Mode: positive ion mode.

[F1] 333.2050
159.117	6	C12H15+
173.132	20	C13H17+
203.106	5	C13H15O2+
241.194	11	C18H25+
243.210	9	C18H27+
259.205	7	C18H27O+
269.189	9	C19H25O+
287.200	20	C19H27O2+
315.194	14	C20H27O3+
333.204	100	precursor
Assignment: Ion formula C20H29O4+; adduct and structure open. Confidence 1.00. Eluted at 7.5 min.

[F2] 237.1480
111.044	13	C6H7O2+
121.101	9	C9H13+
159.116	8	C12H15+
177.090	8	C11H13O2+
177.127	12	C12H17O+
191.142	13	C13H19O+
201.127	10	C14H17O+
219.101	8
219.137	40	C14H19O2+
237.146	100	precursor
Assignment: Ion formula C14H21O3+; adduct and structure open. Confidence 1.00. Eluted at 6.1 min.

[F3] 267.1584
189.127	12	C13H17O+
207.101	12	C12H15O3+
207.137	16	C13H19O2+
221.153	27	C14H21O2+
231.137	25	C15H19O2+
239.070	21
239.106	20
249.147	60	C15H21O3+
249.183	19
267.157	100	precursor
Assignment: Ion formula C15H23O4+; adduct and structure open. Confidence 1.00. Eluted at 6.3 min.

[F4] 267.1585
153.091	10	C9H13O2+
203.142	13	C14H19O+
207.137	12	C13H19O2+
221.153	18	C14H21O2+
223.075	14
231.137	35	C15H19O2+
239.070	16
249.113	9
249.148	93	C15H21O3+
267.158	100	precursor
Assignment: Ion formula C15H23O4+; adduct and structure open. Confidence 1.00. Eluted at 5.9 min.

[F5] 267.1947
81.069	6	C6H9+
93.069	8	C7H9+
95.049	18	C6H7O+
95.085	6	C7H11+
107.085	8	C8H11+
121.101	8	C9H13+
173.132	7	C13H17+
207.174	20
249.184	100	C16H25O2+
267.195	86	precursor
Assignment: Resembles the [M+H-2H2O]+ spectrum of FA 18:2;O3 (m/z 293.2111); the precursor differs by -C2H2. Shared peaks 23, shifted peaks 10. Ion formula C16H27O3+. Treat the relationship as a lead only. Eluted at 7.9 min.

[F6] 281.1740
137.096	15	C9H13O+
217.122	11	C14H17O2+
221.116	17	C13H17O3+
235.131	17
235.167	11
245.153	22	C16H21O2+
253.085	23
263.127	24
263.163	49	C16H23O3+
281.173	100	precursor
Assignment: Ion formula C16H25O4+; adduct and structure open. Confidence 0.99. Eluted at 5.8 min.

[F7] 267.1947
81.069	6	C6H9+
93.069	5	C7H9+
95.049	15
95.085	6	C7H11+
107.085	7	C8H11+
121.101	6	C9H13+
173.132	6	C13H17+
207.174	17
249.184	84	C16H25O2+
267.194	100	precursor
Assignment: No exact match. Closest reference: FA 18:2;O ([M+H]+ 297.2424), shifted by -30.0470 (-C2H6). 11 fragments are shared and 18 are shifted. Formula C16H26O3, [M+H]+. The scaffold is a hypothesis. Eluted at 7.9 min.

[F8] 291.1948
123.080	8	C8H11O+
165.091	8	C10H13O2+
205.122	6	C13H17O2+
227.179	5	C17H23+
231.100	4
245.189	9	C17H25O+
255.174	5	C18H23O+
273.148	6
273.184	17	C18H25O2+
291.194	100	precursor
Assignment: Ion formula C18H27O3+; adduct and structure open. Confidence 1.00. Eluted at 7.4 min.

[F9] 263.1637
95.049	14	C6H7O+
121.064	4	C8H9O+
203.142	5	C14H19O+
205.122	6	C13H17O2+
207.137	5	C13H19O2+
217.158	5	C15H21O+
221.153	24	C14H21O2+
227.142	4	C16H19O+
245.153	18	C16H21O2+
263.163	100	precursor
Assignment: Ion formula C16H23O3+; adduct and structure open. Confidence 1.00. Eluted at 6.0 min.

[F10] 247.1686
187.111	6	C13H15O+
187.148	9	C14H19+
189.127	5	C13H17O+
191.106	5	C12H15O2+
205.122	6	C13H17O2+
205.158	8	C14H21O+
211.111	14
229.122	15
229.157	15	C16H21O+
247.168	100	precursor
Assignment: Ion formula C16H23O2+; adduct and structure open. Confidence 1.00. Eluted at 7.5 min.

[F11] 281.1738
151.075	14	C9H11O2+
217.158	23	C15H21O+
221.115	13	C13H17O3+
235.131	13	C14H19O3+
235.168	29	C15H23O2+
245.153	33	C16H21O2+
253.085	20
263.126	16
263.163	48	C16H23O3+
281.174	100	precursor
Assignment: Ion formula C16H25O4+; adduct and structure open. Confidence 0.99. Eluted at 6.2 min.

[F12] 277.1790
97.064	3	C6H9O+
109.064	7	C7H9O+
121.101	5	C9H13+
123.080	16	C8H11O+
167.106	5	C10H15O2+
213.163	12	C16H21+
231.174	53	C16H23O+
232.177	3
259.169	4	C17H23O2+
277.179	100	precursor
Assignment: C17H25O3+; most likely C17H24O3 as [M+H]+. No structure assigned. Confidence 0.96. Eluted at 7.0 min.
Ranked candidates for C17H24O3 [M+H]+: 13-Keto-8(14)-Podocarpen-18-oic acid, CC1(C(=O)O)CCCC2(C)C3CCC(=O)C=C3CCC12 (0.43) | other (0.57)

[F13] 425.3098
57.033	5	C3H5O+
59.049	100	C3H7O+
97.064	3
99.080	7	C6H11O+
101.095	3
115.075	8	C6H11O2+
117.091	92	C6H13O2+
175.133	14	C9H19O3+
223.098	3
233.179	3
Assignment: Level 3: C21H44O8 | [M+H]+ | PPG (7) or isomer | CC(O)COC(C)COC(C)COC(C)COC(C)COC(C)COC(C)CO. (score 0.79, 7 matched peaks). Eluted at 6.5 min.

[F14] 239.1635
95.049	5	C6H7O+
109.064	23	C7H9O+
123.080	5	C8H11O+
147.116	6	C11H15+
149.096	5	C10H13O+
165.127	5	C11H17O+
175.148	5	C13H19+
203.142	7	C14H19O+
221.153	66	C14H21O2+
239.162	100	precursor
Assignment: C14H23O3+; most likely C14H22O3 as [M+H]+. No structure assigned. Confidence 0.90. Eluted at 6.6 min.

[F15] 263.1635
161.096	1
199.148	17	C15H19+
201.164	2
203.106	2
203.143	1
217.158	87	C15H21O+
231.101	3
245.117	3
245.153	6	C16H21O2+
263.163	100	precursor
Assignment: Ion formula C16H23O3+; adduct and structure open. Confidence 1.00. Eluted at 6.6 min.

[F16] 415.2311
83.085	8	C6H11+
97.101	40	C7H13+
107.085	11	C8H11+
125.096	95	C8H13O+
143.106	12	C8H15O2+
153.090	10	C9H13O2+
171.101	27	C9H15O3+
189.111	100	C9H17O4+
227.127	28	C12H19O4+
415.232	27	precursor
Assignment: Ion formula C21H35O8+; adduct and structure open. Confidence 0.96. Eluted at 6.9 min.

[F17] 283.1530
71.049	9	C4H7O+
95.085	3
99.043	100	C5H7O2+
101.059	3
125.059	4
165.090	5	C10H13O2+
255.100	6
265.085	4
265.179	4
283.152	35	precursor
Assignment: Ion formula C15H23O5+; adduct and structure open. Confidence 1.00. Eluted at 6.9 min.
Ranked candidates for C15H22O5 [M+H]+: artemisinin, CC1CCC2C(C)C(=O)OC3OC4(C)CCC1C32OO4 (0.08) | 2,5,8,11,14-Pentadecanepentone, CC(=O)CCC(=O)CCC(=O)CCC(=O)CCC(C)=O (0.05) | other (0.87)

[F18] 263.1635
199.148	8	C15H19+
203.106	4	C13H15O2+
203.142	3	C14H19O+
217.121	4	C14H17O2+
217.158	38	C15H21O+
227.142	3	C16H19O+
231.100	4
245.117	6
245.153	11	C16H21O2+
263.162	100	precursor
Assignment: Ion formula C16H23O3+; adduct and structure open. Confidence 0.99. Eluted at 6.6 min.

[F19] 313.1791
145.064	2
157.101	1
159.080	12	C11H11O+
171.116	2
185.096	53	C13H13O+
197.095	4	C14H13O+
211.111	4	C15H15O+
253.194	3
267.174	14	C19H23O+
313.178	100	precursor
Assignment: Ion formula C20H25O3+; adduct and structure open. Likely class: Prenol lipids. Confidence 1.00. Eluted at 7.0 min.

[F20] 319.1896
211.148	7	C16H19+
227.179	8	C17H23+
237.163	5	C18H21+
245.189	11	C17H25O+
255.174	30	C18H23O+
273.184	43	C18H25O2+
283.168	4	C19H23O2+
291.195	16	C18H27O3+
301.179	13	C19H25O3+
319.188	100	precursor
Assignment: Ion formula C19H27O4+; adduct and structure open. Confidence 1.00. Eluted at 7.4 min.

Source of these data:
Source given for the study: environmental samples
Acquired on: LTQ Orbitrap Elite
Material: sea spray aerosol on filter
Data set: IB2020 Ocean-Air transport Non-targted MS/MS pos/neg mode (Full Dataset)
